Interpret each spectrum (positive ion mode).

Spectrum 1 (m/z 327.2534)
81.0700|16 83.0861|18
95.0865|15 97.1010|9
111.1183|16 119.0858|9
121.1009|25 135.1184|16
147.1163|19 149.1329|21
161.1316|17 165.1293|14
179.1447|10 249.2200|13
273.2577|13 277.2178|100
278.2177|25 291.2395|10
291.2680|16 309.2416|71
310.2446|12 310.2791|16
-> Likely formula C19H34O4 ([M+H]+, ion C19H35O4+). (p = 0.90). RT 8.4 min.
Fragment ions: m/z 81.0700 C6H9+; m/z 83.0861 C6H11+; m/z 95.0865 C7H11+; m/z 97.1010 C7H13+; m/z 119.0858 C9H11+; m/z 121.1009 C9H13+; m/z 147.1163 C11H15+; m/z 149.1329 C11H17+; m/z 161.1316 C12H17+; m/z 249.2200 C17H29O+ loss of C2H6O3; m/z 277.2178 C18H29O2+ loss of CH6O2; m/z 309.2416 C19H33O3+ loss of H2O

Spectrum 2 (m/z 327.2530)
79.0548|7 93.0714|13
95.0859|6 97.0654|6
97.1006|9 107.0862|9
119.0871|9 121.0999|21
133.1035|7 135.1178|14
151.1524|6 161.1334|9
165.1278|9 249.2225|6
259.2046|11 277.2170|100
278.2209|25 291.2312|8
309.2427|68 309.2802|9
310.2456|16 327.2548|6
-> Likely formula C19H34O4 ([M+H]+, ion C19H35O4+). (p = 0.92). RT 8.4 min.
Fragment ions: m/z 79.0548 C6H7+; m/z 95.0859 C7H11+; m/z 97.0654 C6H9O+; m/z 97.1006 C7H13+; m/z 107.0862 C8H11+; m/z 121.0999 C9H13+; m/z 135.1178 C10H15+; m/z 161.1334 C12H17+; m/z 165.1278 C11H17O+; m/z 249.2225 C17H29O+ loss of C2H6O3; m/z 259.2046 C18H27O+ loss of CH8O3; m/z 277.2170 C18H29O2+ loss of CH6O2; m/z 291.2312 C19H31O2+ loss of 2 H2O; m/z 309.2427 C19H33O3+ loss of H2O; m/z 327.2548 C19H35O4+ precursor

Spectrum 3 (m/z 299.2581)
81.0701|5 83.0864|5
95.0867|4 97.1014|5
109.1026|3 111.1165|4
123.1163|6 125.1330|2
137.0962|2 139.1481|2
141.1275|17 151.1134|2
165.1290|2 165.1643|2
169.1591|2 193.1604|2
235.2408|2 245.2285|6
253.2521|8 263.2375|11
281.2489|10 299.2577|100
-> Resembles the [M+H]+ spectrum of FA 18:2 (m/z 281.2475); the precursor differs by +H2O. That gives C18H35O3+. Treat the relationship as a lead only. RT 8.4 min.
Fragment ions: m/z 81.0701 C6H9+; m/z 83.0864 C6H11+; m/z 95.0867 C7H11+; m/z 97.1014 C7H13+; m/z 111.1165 C8H15+; m/z 123.1163 C9H15+; m/z 125.1330 C9H17+; m/z 137.0962 C9H13O+; m/z 139.1481 C10H19+; m/z 141.1275 C9H17O+; m/z 165.1643 C12H21+; m/z 169.1591 C11H21O+; m/z 263.2375 C18H31O+ loss of 2 H2O; m/z 281.2489 C18H33O2+ loss of H2O; m/z 299.2577 C18H35O3+ precursor

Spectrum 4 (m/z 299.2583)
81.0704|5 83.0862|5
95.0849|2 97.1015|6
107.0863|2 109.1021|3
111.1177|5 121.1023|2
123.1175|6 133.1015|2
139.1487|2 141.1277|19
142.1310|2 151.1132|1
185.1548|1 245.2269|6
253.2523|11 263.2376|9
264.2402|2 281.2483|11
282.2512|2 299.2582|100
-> Ion formula C18H35O3+; adduct and structure open. Class: Fatty Acyls. (p = 1.00). RT 8.5 min.
Fragment ions: m/z 81.0704 C6H9+; m/z 83.0862 C6H11+; m/z 95.0849 C7H11+; m/z 97.1015 C7H13+; m/z 107.0863 C8H11+; m/z 109.1021 C8H13+; m/z 111.1177 C8H15+; m/z 121.1023 C9H13+; m/z 123.1175 C9H15+; m/z 133.1015 C10H13+; m/z 139.1487 C10H19+; m/z 141.1277 C9H17O+; m/z 185.1548 C11H21O2+; m/z 245.2269 C18H29+ loss of 3 H2O; m/z 253.2523 C17H33O+ loss of CH2O2; m/z 263.2376 C18H31O+ loss of 2 H2O; m/z 281.2483 C18H33O2+ loss of H2O; m/z 299.2582 C18H35O3+ precursor

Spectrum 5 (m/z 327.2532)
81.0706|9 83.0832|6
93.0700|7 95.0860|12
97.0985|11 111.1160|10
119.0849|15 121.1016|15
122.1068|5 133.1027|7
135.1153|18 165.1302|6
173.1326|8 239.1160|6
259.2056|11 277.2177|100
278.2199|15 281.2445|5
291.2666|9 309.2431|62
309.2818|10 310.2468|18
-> Likely formula C19H34O4 ([M+H]+, ion C19H35O4+). (p = 0.90). RT 8.5 min.
Fragment ions: m/z 81.0706 C6H9+; m/z 93.0700 C7H9+; m/z 95.0860 C7H11+; m/z 111.1160 C8H15+; m/z 119.0849 C9H11+; m/z 121.1016 C9H13+; m/z 173.1326 C13H17+; m/z 259.2056 C18H27O+ loss of CH8O3; m/z 277.2177 C18H29O2+ loss of CH6O2; m/z 309.2431 C19H33O3+ loss of H2O

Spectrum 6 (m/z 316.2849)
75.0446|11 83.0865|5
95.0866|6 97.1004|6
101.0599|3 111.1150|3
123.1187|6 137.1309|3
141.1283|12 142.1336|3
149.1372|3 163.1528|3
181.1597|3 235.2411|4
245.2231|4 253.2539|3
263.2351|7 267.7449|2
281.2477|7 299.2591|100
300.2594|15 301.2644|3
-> Likely formula C18H34O3 ([M+NH4]+, ion C18H38NO3+). Class: Fatty Acyls. (p = 0.94). RT 8.5 min.
Fragment ions: m/z 75.0446 C3H7O2+; m/z 83.0865 C6H11+; m/z 95.0866 C7H11+; m/z 97.1004 C7H13+; m/z 141.1283 C9H17O+; m/z 263.2351 C18H31O+ loss of 2 H2O + NH3; m/z 281.2477 C18H33O2+ loss of H2O + NH3; m/z 299.2591 C18H35O3+ loss of NH3
Structure candidates for C18H34O3 [M+NH4]+, most likely first: 10-Oxooctadecanoic acid, CCCCCCCCC(=O)CCCCCCCCC(=O)O 0.28; FA 18:1+1O, CCCCCCCCC1OC1CCCCCCCC(=O)O 0.05; not listed 0.67

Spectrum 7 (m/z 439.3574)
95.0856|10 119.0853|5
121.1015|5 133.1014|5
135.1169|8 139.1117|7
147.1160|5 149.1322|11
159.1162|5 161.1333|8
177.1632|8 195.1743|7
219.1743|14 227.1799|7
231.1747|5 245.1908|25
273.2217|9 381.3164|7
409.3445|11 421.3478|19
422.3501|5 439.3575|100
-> Ion formula C30H47O2+; adduct and structure open. (p = 1.00). RT 8.5 min.
Fragment ions: m/z 95.0856 C7H11+; m/z 119.0853 C9H11+; m/z 121.1015 C9H13+; m/z 133.1014 C10H13+; m/z 135.1169 C10H15+; m/z 139.1117 C9H15O+; m/z 147.1160 C11H15+; m/z 149.1322 C11H17+; m/z 159.1162 C12H15+; m/z 161.1333 C12H17+; m/z 177.1632 C13H21+; m/z 195.1743 C13H23O+; m/z 219.1743 C15H23O+; m/z 227.1799 C17H23+; m/z 231.1747 C16H23O+; m/z 245.1908 C17H25O+; m/z 273.2217 C19H29O+; m/z 381.3164 C27H41O+ loss of C3H6O; m/z 409.3445 C29H45O+ loss of CH2O; m/z 421.3478 C30H45O+ loss of H2O; m/z 439.3575 C30H47O2+ precursor

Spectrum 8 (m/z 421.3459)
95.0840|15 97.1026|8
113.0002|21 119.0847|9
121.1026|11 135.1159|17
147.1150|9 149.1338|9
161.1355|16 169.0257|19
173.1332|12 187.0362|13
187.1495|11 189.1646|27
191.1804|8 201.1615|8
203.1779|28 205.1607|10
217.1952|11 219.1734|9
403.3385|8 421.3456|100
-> Ion formula C30H45O+; adduct and structure open. (p = 0.91). RT 8.5 min.
Fragment ions: m/z 119.0847 C9H11+; m/z 135.1159 C10H15+; m/z 149.1338 C11H17+; m/z 173.1332 C13H17+; m/z 187.1495 C14H19+; m/z 189.1646 C14H21+; m/z 191.1804 C14H23+; m/z 203.1779 C15H23+; m/z 217.1952 C16H25+; m/z 219.1734 C15H23O+; m/z 403.3385 C30H43+ loss of H2O; m/z 421.3456 C30H45O+ precursor

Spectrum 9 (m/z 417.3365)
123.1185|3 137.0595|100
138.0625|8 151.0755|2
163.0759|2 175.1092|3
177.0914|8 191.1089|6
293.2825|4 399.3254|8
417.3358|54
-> Ion formula C27H45O3+; adduct and structure open. (p = 1.00). RT 8.6 min.
Fragment ions: m/z 137.0595 C8H9O2+; m/z 177.0914 C11H13O2+; m/z 293.2825 C20H37O+; m/z 399.3254 C27H43O2+ loss of H2O; m/z 417.3358 C27H45O3+ precursor

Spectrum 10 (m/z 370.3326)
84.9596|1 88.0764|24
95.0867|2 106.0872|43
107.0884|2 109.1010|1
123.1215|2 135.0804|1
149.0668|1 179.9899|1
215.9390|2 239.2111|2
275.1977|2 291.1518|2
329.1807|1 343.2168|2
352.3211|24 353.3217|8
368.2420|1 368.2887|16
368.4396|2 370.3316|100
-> Ion formula C22H44NO3+; adduct and structure open. (p = 1.00). RT 8.7 min.
Fragment ions: m/z 88.0764 C4H10NO+; m/z 95.0867 C7H11+; m/z 106.0872 C4H12NO2+; m/z 352.3211 C22H42NO2+ loss of H2O; m/z 370.3316 C22H44NO3+ precursor

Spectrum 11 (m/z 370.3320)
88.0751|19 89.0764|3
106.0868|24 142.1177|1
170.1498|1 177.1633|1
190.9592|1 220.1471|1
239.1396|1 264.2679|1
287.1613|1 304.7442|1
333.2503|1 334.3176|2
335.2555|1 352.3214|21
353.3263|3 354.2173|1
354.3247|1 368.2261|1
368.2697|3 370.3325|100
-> Ion formula C22H44NO3+; adduct and structure open. (p = 1.00). RT 8.8 min.
Fragment ions: m/z 88.0751 C4H10NO+; m/z 106.0868 C4H12NO2+; m/z 177.1633 C13H21+; m/z 264.2679 C18H34N+; m/z 352.3214 C22H42NO2+ loss of H2O; m/z 370.3325 C22H44NO3+ precursor

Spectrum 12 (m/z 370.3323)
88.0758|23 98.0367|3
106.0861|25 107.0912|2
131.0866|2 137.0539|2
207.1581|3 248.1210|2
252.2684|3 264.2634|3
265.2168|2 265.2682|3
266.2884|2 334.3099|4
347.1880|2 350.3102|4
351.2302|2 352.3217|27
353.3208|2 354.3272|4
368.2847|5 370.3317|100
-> Ion formula C22H44NO3+; adduct and structure open. (p = 0.98). RT 8.8 min.
Fragment ions: m/z 88.0758 C4H10NO+; m/z 106.0861 C4H12NO2+; m/z 131.0866 C10H11+; m/z 252.2684 C17H34N+; m/z 334.3099 C22H40NO+ loss of 2 H2O; m/z 352.3217 C22H42NO2+ loss of H2O; m/z 370.3317 C22H44NO3+ precursor

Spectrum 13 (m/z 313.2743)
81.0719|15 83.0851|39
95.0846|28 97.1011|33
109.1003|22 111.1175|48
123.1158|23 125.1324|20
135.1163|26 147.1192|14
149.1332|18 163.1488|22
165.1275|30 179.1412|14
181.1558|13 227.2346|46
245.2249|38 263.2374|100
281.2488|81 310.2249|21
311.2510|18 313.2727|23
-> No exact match. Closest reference: FA 15:1 methyl ester ([M+H]+ 255.2319), shifted by +58.0419 (+C3H6O). Likely C19H36O3, observed as [M+H]+. The formula is firmer than the structure. RT 8.8 min.
Fragment ions: m/z 83.0851 C6H11+; m/z 95.0846 C7H11+; m/z 97.1011 C7H13+; m/z 109.1003 C8H13+; m/z 111.1175 C8H15+; m/z 123.1158 C9H15+; m/z 125.1324 C9H17+; m/z 135.1163 C10H15+; m/z 149.1332 C11H17+; m/z 163.1488 C12H19+; m/z 165.1275 C11H17O+; m/z 263.2374 C18H31O+ loss of CH6O2; m/z 281.2488 C18H33O2+ loss of CH4O; m/z 313.2727 C19H37O3+ precursor

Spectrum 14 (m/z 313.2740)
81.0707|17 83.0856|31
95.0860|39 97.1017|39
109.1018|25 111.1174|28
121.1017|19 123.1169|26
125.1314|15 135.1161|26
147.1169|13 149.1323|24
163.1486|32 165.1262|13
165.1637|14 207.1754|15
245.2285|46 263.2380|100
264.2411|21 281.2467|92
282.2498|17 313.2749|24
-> Ion formula C19H37O3+; adduct and structure open. (p = 1.00). RT 8.8 min.
Fragment ions: m/z 81.0707 C6H9+; m/z 83.0856 C6H11+; m/z 95.0860 C7H11+; m/z 97.1017 C7H13+; m/z 109.1018 C8H13+; m/z 111.1174 C8H15+; m/z 121.1017 C9H13+; m/z 123.1169 C9H15+; m/z 125.1314 C9H17+; m/z 135.1161 C10H15+; m/z 147.1169 C11H15+; m/z 149.1323 C11H17+; m/z 163.1486 C12H19+; m/z 165.1262 C11H17O+; m/z 165.1637 C12H21+; m/z 263.2380 C18H31O+ loss of CH6O2; m/z 281.2467 C18H33O2+ loss of CH4O; m/z 313.2749 C19H37O3+ precursor

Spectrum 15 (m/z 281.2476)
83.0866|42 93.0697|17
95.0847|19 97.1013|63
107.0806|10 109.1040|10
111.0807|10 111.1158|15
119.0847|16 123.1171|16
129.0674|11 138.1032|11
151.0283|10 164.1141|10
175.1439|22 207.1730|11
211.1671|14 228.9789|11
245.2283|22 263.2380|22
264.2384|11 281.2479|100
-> Ion formula C18H33O2+; adduct and structure open. (p = 0.99). RT 8.8 min.
Fragment ions: m/z 83.0866 C6H11+; m/z 93.0697 C7H9+; m/z 95.0847 C7H11+; m/z 97.1013 C7H13+; m/z 111.0807 C7H11O+; m/z 111.1158 C8H15+; m/z 119.0847 C9H11+; m/z 123.1171 C9H15+; m/z 207.1730 C14H23O+ loss of C4H10O; m/z 245.2283 C18H29+ loss of 2 H2O; m/z 263.2380 C18H31O+ loss of H2O; m/z 281.2479 C18H33O2+ precursor

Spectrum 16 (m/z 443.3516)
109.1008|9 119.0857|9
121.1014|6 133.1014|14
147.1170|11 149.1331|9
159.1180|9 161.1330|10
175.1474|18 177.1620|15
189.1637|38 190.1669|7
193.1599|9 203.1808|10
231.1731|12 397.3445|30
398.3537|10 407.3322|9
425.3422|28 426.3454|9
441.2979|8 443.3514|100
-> Ion formula C29H47O3+; adduct and structure open. (p = 1.00). RT 8.9 min.
Fragment ions: m/z 109.1008 C8H13+; m/z 119.0857 C9H11+; m/z 121.1014 C9H13+; m/z 133.1014 C10H13+; m/z 147.1170 C11H15+; m/z 149.1331 C11H17+; m/z 159.1180 C12H15+; m/z 161.1330 C12H17+; m/z 175.1474 C13H19+; m/z 189.1637 C14H21+; m/z 193.1599 C13H21O+; m/z 203.1808 C15H23+; m/z 231.1731 C16H23O+; m/z 397.3445 C28H45O+ loss of CH2O2; m/z 407.3322 C29H43O+ loss of 2 H2O; m/z 425.3422 C29H45O2+ loss of H2O; m/z 443.3514 C29H47O3+ precursor

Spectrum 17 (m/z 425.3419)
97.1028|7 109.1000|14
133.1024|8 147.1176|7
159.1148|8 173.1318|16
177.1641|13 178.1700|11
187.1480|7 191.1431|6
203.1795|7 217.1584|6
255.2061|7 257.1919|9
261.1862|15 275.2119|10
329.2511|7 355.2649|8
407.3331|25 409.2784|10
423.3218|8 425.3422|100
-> Ion formula C29H45O2+; adduct and structure open. (p = 0.91). RT 8.9 min.
Fragment ions: m/z 109.1000 C8H13+; m/z 133.1024 C10H13+; m/z 147.1176 C11H15+; m/z 173.1318 C13H17+; m/z 177.1641 C13H21+; m/z 187.1480 C14H19+; m/z 191.1431 C13H19O+; m/z 203.1795 C15H23+; m/z 217.1584 C15H21O+; m/z 257.1919 C18H25O+; m/z 261.1862 C17H25O2+; m/z 355.2649 C24H35O2+ loss of C5H10; m/z 407.3331 C29H43O+ loss of H2O; m/z 425.3422 C29H45O2+ precursor

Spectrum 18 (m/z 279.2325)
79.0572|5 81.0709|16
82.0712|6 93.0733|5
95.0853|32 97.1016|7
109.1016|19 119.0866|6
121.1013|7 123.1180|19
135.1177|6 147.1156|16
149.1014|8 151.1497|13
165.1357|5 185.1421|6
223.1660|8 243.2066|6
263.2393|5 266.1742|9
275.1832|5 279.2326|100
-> Ion formula C18H31O2+; adduct and structure open. (p = 1.00). RT 8.9 min.
Fragment ions: m/z 81.0709 C6H9+; m/z 95.0853 C7H11+; m/z 97.1016 C7H13+; m/z 109.1016 C8H13+; m/z 119.0866 C9H11+; m/z 121.1013 C9H13+; m/z 123.1180 C9H15+; m/z 135.1177 C10H15+; m/z 147.1156 C11H15+; m/z 279.2326 C18H31O2+ precursor

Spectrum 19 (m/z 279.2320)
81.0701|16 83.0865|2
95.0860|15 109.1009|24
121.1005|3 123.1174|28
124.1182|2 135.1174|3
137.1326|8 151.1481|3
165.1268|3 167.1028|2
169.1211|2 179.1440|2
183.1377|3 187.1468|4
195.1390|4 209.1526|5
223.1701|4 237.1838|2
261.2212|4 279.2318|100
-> Likely formula C18H30O2 ([M+H]+, ion C18H31O2+). Class: Fatty Acyls. (p = 0.75). RT 9.0 min.
Fragment ions: m/z 81.0701 C6H9+; m/z 83.0865 C6H11+; m/z 95.0860 C7H11+; m/z 109.1009 C8H13+; m/z 121.1005 C9H13+; m/z 123.1174 C9H15+; m/z 135.1174 C10H15+; m/z 137.1326 C10H17+; m/z 151.1481 C11H19+; m/z 165.1268 C11H17O+; m/z 169.1211 C10H17O2+; m/z 179.1440 C12H19O+; m/z 183.1377 C11H19O2+ loss of C7H12; m/z 195.1390 C12H19O2+ loss of C6H12; m/z 209.1526 C13H21O2+ loss of C5H10; m/z 223.1701 C14H23O2+ loss of C4H8; m/z 237.1838 C15H25O2+ loss of C3H6; m/z 261.2212 C18H29O+ loss of H2O; m/z 279.2318 C18H31O2+ precursor

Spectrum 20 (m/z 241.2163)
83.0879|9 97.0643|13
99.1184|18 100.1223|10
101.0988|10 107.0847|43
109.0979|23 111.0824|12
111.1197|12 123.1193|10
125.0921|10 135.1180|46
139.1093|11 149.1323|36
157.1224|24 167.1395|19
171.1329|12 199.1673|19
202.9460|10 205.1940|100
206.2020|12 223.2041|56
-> Ion formula C15H29O2+; adduct and structure open. (p = 1.00). RT 9.0 min.
Fragment ions: m/z 97.0643 C6H9O+; m/z 107.0847 C8H11+; m/z 157.1224 C9H17O2+ loss of C6H12; m/z 205.1940 C15H25+ loss of 2 H2O; m/z 223.2041 C15H27O+ loss of H2O

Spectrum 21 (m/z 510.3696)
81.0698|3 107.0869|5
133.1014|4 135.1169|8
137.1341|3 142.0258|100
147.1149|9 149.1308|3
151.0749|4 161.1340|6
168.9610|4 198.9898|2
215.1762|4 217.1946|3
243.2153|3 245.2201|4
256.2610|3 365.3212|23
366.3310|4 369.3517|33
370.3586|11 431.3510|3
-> Level 3: C29H52NO4P | [M+H]+ | CC(C)CCCC(C)C1CCC2C3CC=C4CC(OP(=O)(O)OCCN)CCC4(C)C3CCC12C or isomer. RT 9.1 min.
Fragment ions: m/z 81.0698 C6H9+; m/z 133.1014 C10H13+; m/z 135.1169 C10H15+; m/z 142.0258 C2H9NO4P+; m/z 217.1946 C16H25+; m/z 369.3517 C27H45+

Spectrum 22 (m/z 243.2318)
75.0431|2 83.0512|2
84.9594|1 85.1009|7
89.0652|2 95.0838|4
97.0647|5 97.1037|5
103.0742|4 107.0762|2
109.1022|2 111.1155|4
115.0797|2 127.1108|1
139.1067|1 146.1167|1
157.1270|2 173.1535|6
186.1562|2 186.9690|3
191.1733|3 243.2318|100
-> Likely formula C15H30O2 ([M+H]+, ion C15H31O2+). Class: Fatty Acyls. (p = 0.92). RT 9.3 min.
Fragment ions: m/z 75.0431 C3H7O2+; m/z 85.1009 C6H13+; m/z 97.0647 C6H9O+; m/z 103.0742 C5H11O2+; m/z 109.1022 C8H13+; m/z 111.1155 C8H15+; m/z 127.1108 C8H15O+; m/z 173.1535 C10H21O2+ loss of C5H10; m/z 243.2318 C15H31O2+ precursor
Structure candidates for C15H30O2 [M+H]+, most likely first: Methyl tetradecanoate, CCCCCCCCCCCCCC(=O)OC 0.38; Tridecyl acetate, CCCCCCCCCCCCCOC(C)=O 0.05; 2-Methylbutyl decanoate, CCCCCCCCCC(=O)OCC(C)CC 0.04; not listed 0.53

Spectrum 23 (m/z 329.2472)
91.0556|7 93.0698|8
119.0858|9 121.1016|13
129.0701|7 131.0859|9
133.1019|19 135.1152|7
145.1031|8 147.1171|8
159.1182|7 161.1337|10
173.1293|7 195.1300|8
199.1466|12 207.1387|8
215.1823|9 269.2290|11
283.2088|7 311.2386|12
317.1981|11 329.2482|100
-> Ion formula C22H33O2+; adduct and structure open. (p = 1.00). RT 9.3 min.
Fragment ions: m/z 93.0698 C7H9+; m/z 119.0858 C9H11+; m/z 121.1016 C9H13+; m/z 129.0701 C10H9+; m/z 131.0859 C10H11+; m/z 133.1019 C10H13+; m/z 147.1171 C11H15+; m/z 161.1337 C12H17+; m/z 199.1466 C15H19+; m/z 207.1387 C13H19O2+; m/z 311.2386 C22H31O+ loss of H2O; m/z 329.2482 C22H33O2+ precursor

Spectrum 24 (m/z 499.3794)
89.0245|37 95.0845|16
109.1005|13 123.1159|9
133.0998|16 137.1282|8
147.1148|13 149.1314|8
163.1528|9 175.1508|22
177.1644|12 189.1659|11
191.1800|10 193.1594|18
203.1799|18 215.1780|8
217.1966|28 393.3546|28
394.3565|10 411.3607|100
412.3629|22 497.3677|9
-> Ion formula C32H51O4+; adduct and structure open. (p = 0.97). RT 9.4 min.
Fragment ions: m/z 89.0245 C3H5O3+; m/z 95.0845 C7H11+; m/z 109.1005 C8H13+; m/z 123.1159 C9H15+; m/z 133.0998 C10H13+; m/z 149.1314 C11H17+; m/z 177.1644 C13H21+; m/z 191.1800 C14H23+; m/z 193.1594 C13H21O+; m/z 203.1799 C15H23+; m/z 215.1780 C16H23+; m/z 217.1966 C16H25+; m/z 393.3546 C29H45+; m/z 411.3607 C29H47O+ loss of C3H4O3

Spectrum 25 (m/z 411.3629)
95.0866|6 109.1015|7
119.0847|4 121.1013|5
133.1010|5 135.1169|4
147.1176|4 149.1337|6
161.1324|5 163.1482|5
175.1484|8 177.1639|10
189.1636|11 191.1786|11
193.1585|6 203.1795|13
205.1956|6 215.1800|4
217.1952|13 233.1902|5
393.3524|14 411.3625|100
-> Ion formula C29H47O+; adduct and structure open. Class: Prenol lipids. (p = 1.00). RT 9.4 min.
Fragment ions: m/z 95.0866 C7H11+; m/z 109.1015 C8H13+; m/z 119.0847 C9H11+; m/z 121.1013 C9H13+; m/z 133.1010 C10H13+; m/z 135.1169 C10H15+; m/z 147.1176 C11H15+; m/z 149.1337 C11H17+; m/z 161.1324 C12H17+; m/z 163.1482 C12H19+; m/z 175.1484 C13H19+; m/z 177.1639 C13H21+; m/z 189.1636 C14H21+; m/z 191.1786 C14H23+; m/z 193.1585 C13H21O+; m/z 203.1795 C15H23+; m/z 205.1956 C15H25+; m/z 215.1800 C16H23+; m/z 217.1952 C16H25+; m/z 233.1902 C16H25O+; m/z 393.3524 C29H45+ loss of H2O; m/z 411.3625 C29H47O+ precursor

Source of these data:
Species: Mus musculus
MS platform: maXis
Study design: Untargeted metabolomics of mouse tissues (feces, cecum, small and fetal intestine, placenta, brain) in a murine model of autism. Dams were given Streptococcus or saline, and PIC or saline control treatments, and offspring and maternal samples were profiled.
Sample: material: cecum; treatment: control with PIC
Project: CalTech murine model autism study
Repository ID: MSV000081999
